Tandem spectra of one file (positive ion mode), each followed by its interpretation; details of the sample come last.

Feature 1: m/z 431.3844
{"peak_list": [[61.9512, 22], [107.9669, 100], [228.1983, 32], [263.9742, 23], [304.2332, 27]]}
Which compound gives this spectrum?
Not annotated. Elutes at 1267 s. CE 30.

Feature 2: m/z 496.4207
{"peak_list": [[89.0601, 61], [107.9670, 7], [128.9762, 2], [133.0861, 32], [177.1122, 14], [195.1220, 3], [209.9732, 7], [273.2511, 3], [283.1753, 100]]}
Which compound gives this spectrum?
Likely formula C26H54O7 ([M+NH4]+, ion C26H58NO7+). Likely class: Organooxygen compounds. Elutes at 1267 s. CE 30.
Chance of each structure for C26H54O7 [M+NH4]+: 3,6,9,12,15,18-Hexaoxadotriacontan-1-ol, CCCCCCCCCCCCCCOCCOCCOCCOCCOCCOCCO: 30%; CCCCCCCCCCCCC(C)OCCOCCOCCOCCOCCOCCO (in silico): 7%; none of these: 63%
Peaks: 283.1753 C12H27O7+

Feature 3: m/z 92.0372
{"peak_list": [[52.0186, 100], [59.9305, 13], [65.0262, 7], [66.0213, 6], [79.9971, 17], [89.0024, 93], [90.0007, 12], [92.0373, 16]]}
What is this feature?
No annotation. Elutes at 1270 s. CE 30.

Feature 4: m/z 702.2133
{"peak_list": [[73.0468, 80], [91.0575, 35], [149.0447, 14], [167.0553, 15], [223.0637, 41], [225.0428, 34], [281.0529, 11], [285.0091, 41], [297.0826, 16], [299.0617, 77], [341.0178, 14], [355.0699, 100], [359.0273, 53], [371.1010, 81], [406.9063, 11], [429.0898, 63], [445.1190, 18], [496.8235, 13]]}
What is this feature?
Unknown. Elutes at 1274 s. CE 30.

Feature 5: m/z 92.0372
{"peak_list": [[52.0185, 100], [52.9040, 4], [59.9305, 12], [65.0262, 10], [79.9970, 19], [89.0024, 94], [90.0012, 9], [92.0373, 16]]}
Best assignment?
No confident match or formula. Elutes at 1275 s. CE 30.

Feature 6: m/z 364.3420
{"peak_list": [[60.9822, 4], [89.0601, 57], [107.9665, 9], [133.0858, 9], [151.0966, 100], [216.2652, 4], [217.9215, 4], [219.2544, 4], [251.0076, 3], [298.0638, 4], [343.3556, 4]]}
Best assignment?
Likely formula C20H42O4 ([M+NH4]+, ion C20H46NO4+). Likely class: Organooxygen compounds. Elutes at 1278 s. CE 30.
Chance of each structure for C20H42O4 [M+NH4]+: 2-[2-(2-tetradecoxyethoxy)ethoxy]ethanol, CCCCCCCCCCCCCCOCCOCCOCCO: 58%; none of these: 42%
Peaks: 151.0966 C6H15O4+

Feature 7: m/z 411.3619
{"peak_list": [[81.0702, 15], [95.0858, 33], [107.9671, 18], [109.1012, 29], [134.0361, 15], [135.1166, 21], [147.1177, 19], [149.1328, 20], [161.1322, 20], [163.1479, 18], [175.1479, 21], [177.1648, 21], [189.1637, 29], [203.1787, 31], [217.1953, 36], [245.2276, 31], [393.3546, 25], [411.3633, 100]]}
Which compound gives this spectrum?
Composition C29H47O+; not identified further. Elutes at 1280 s. CE 30.
Peaks: 81.0702 C6H9+; 95.0858 C7H11+; 109.1012 C8H13+; 135.1166 C10H15+; 147.1177 C11H15+; 149.1328 C11H17+; 161.1322 C12H17+; 163.1479 C12H19+; 175.1479 C13H19+; 177.1648 C13H21+; 189.1637 C14H21+; 203.1787 C15H23+; 217.1953 C16H25+; 411.3633 precursor

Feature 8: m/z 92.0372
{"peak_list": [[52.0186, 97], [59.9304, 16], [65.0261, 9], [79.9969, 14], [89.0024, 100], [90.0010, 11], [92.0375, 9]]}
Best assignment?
No confident match or formula. Elutes at 1281 s. CE 30.

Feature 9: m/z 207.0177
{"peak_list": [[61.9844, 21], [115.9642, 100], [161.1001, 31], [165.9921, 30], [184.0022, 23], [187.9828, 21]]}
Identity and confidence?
Unassigned. Elutes at 1285 s. CE 30.

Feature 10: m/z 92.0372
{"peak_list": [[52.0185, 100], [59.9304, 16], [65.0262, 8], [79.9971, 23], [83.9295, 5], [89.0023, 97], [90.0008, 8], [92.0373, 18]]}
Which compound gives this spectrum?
Unknown. Elutes at 1290 s. CE 30.

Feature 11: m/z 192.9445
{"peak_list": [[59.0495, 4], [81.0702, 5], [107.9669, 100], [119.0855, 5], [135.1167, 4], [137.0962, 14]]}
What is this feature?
Not annotated. Elutes at 1296 s. CE 30.

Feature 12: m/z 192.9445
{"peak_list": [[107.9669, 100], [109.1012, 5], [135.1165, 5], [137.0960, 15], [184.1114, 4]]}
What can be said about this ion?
Not annotated. Elutes at 1301 s. CE 30.

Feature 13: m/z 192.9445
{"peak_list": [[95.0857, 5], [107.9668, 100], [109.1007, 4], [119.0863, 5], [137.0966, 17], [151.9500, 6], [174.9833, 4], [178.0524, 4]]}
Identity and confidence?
Unknown. Elutes at 1305 s. CE 30.

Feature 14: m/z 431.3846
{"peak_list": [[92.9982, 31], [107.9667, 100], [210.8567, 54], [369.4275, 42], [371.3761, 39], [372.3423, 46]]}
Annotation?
Not annotated. Elutes at 1308 s. CE 30.

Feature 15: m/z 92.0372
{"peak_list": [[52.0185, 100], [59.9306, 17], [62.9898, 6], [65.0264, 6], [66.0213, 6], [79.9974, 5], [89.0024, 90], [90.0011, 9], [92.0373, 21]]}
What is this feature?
No annotation. Elutes at 1314 s. CE 30.

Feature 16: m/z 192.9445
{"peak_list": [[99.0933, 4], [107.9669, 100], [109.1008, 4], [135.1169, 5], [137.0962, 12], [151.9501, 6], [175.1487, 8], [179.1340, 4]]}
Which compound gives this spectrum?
No confident match or formula. Elutes at 1316 s. CE 30.

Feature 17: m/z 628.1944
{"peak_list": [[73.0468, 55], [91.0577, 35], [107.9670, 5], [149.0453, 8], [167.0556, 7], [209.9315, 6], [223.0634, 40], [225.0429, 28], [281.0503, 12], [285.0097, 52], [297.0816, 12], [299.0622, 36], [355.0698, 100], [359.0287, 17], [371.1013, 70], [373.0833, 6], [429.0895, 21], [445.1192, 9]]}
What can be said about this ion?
Not annotated. Elutes at 1317 s. CE 30.

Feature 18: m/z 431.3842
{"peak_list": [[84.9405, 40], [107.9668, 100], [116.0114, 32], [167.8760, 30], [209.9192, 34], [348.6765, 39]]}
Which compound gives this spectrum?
Unknown. Elutes at 1319 s. CE 30.

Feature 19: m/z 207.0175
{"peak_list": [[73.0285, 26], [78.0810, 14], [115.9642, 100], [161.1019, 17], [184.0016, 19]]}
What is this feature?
Not annotated. Elutes at 1319 s. CE 30.

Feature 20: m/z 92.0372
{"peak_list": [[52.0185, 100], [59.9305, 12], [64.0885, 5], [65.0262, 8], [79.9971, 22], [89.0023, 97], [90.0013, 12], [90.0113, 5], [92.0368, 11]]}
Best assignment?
Not annotated. Elutes at 1324 s. CE 30.

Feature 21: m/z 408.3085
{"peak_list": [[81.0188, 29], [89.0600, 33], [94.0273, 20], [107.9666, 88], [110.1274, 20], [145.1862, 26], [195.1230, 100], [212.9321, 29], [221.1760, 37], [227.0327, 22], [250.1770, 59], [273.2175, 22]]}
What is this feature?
No annotation. Elutes at 1325 s. CE 30.

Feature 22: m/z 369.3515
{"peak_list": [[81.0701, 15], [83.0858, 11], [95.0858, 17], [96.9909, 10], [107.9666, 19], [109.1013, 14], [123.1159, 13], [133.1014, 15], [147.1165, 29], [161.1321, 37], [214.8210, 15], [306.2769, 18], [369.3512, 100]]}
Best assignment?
Composition C27H45+; not identified further. Elutes at 1327 s. CE 30.
Peaks: 81.0701 C6H9+; 83.0858 C6H11+; 95.0858 C7H11+; 109.1013 C8H13+; 123.1159 C9H15+; 133.1014 C10H13+; 147.1165 C11H15+; 161.1321 C12H17+; 369.3512 precursor

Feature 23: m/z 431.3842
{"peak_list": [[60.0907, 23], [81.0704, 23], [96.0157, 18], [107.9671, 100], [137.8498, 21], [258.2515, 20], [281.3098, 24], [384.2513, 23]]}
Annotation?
No annotation. Elutes at 1329 s. CE 30.

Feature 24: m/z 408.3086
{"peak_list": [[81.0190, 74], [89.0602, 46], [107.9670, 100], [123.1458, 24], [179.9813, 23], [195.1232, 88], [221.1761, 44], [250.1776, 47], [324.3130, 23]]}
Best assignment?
No annotation. Elutes at 1330 s. CE 30.

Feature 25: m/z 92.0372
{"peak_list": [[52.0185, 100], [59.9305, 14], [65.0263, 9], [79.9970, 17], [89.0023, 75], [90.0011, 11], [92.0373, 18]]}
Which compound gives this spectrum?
Not annotated. Elutes at 1334 s. CE 30.

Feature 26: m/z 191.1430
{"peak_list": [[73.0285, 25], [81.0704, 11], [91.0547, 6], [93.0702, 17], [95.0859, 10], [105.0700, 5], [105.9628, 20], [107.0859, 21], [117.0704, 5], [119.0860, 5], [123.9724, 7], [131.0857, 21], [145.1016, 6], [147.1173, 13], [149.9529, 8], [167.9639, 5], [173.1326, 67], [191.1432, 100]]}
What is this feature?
Composition C13H19O+; not identified further. Elutes at 1338 s. CE 30.
Peaks: 81.0704 C6H9+; 91.0547 C7H7+; 93.0702 C7H9+ (C6H10O lost); 95.0859 C7H11+ (C6H8O lost); 105.0700 C8H9+ (C5H10O lost); 107.0859 C8H11+ (C5H8O lost); 117.0704 C9H9+ (C4H10O lost); 119.0860 C9H11+ (C4H8O lost); 131.0857 C10H11+ (C3H8O lost); 145.1016 C11H13+ (C2H6O lost); 147.1173 C11H15+ (C2H4O lost); 173.1326 C13H17+ (H2O lost); 191.1432 precursor

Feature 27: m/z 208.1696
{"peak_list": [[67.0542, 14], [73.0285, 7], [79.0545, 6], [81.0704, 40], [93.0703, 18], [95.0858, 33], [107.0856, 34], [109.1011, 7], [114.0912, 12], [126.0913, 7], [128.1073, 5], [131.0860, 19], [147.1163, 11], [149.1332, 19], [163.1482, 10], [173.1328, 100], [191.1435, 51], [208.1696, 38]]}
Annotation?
Composition C13H22NO+; not identified further. Elutes at 1341 s. CE 30.
Peaks: 67.0542 C5H7+; 79.0545 C6H7+; 81.0704 C6H9+; 93.0703 C7H9+; 95.0858 C7H11+; 107.0856 C8H11+; 109.1011 C8H13+ (C5H9NO lost); 114.0912 C6H12NO+ (C7H10 lost); 126.0913 C7H12NO+ (C6H10 lost); 128.1073 C7H14NO+ (C6H8 lost); 131.0860 C10H11+ (C3H11NO lost); 147.1163 C11H15+ (C2H7NO lost); 149.1332 C11H17+ (C2H5NO lost); 163.1482 C12H19+ (CH3NO lost); 173.1328 C13H17+ (H2O + NH3 lost); 191.1435 C13H19O+ (NH3 lost); 208.1696 precursor

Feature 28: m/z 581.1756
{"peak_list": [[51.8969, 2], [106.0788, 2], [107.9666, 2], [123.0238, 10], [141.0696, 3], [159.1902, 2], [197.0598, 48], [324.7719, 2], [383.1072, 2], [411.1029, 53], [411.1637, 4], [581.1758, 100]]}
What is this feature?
No annotation. Elutes at 1342 s. CE 30.

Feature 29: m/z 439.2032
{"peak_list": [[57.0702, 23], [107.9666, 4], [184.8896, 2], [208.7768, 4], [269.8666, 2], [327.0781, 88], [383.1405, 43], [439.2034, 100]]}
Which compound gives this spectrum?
Likely formula C26H31O4P ([M+H]+, ion C26H32O4P+). Elutes at 1343 s. CE 30.
Chance of each structure for C26H31O4P [M+H]+: bis(4-tert-butylphenyl) phenyl phosphate, CC(C)(C)c1ccc(OP(=O)(Oc2ccccc2)Oc2ccc(C(C)(C)C)cc2)cc1: 16%; bis(2-tert-butylphenyl) phenyl phosphate, CC(C)(C)c1ccccc1OP(=O)(Oc1ccccc1)Oc1ccccc1C(C)(C)C: 15%; (2,4-ditert-butylphenyl) diphenyl phosphate, CC(C)(C)c1ccc(OP(=O)(Oc2ccccc2)Oc2ccccc2)c(C(C)(C)C)c1: 5%; bis(3-tert-butylphenyl) phenyl phosphate, CC(C)(C)c1cccc(OP(=O)(Oc2ccccc2)Oc2cccc(C(C)(C)C)c2)c1: 3%; none of these: 61%
Peaks: 57.0702 C4H9+; 327.0781 C18H16O4P+; 383.1405 C22H24O4P+ (C4H8 lost); 439.2034 precursor

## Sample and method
Mass spectrometer: Thermo Q Exactive Orbitrap
This injection: run type: pooled QC; chromatography: Reversed phase; Thermo Hypersil GOLD aQ (100 x 2.1mm,1.9um); material: Feces
Study: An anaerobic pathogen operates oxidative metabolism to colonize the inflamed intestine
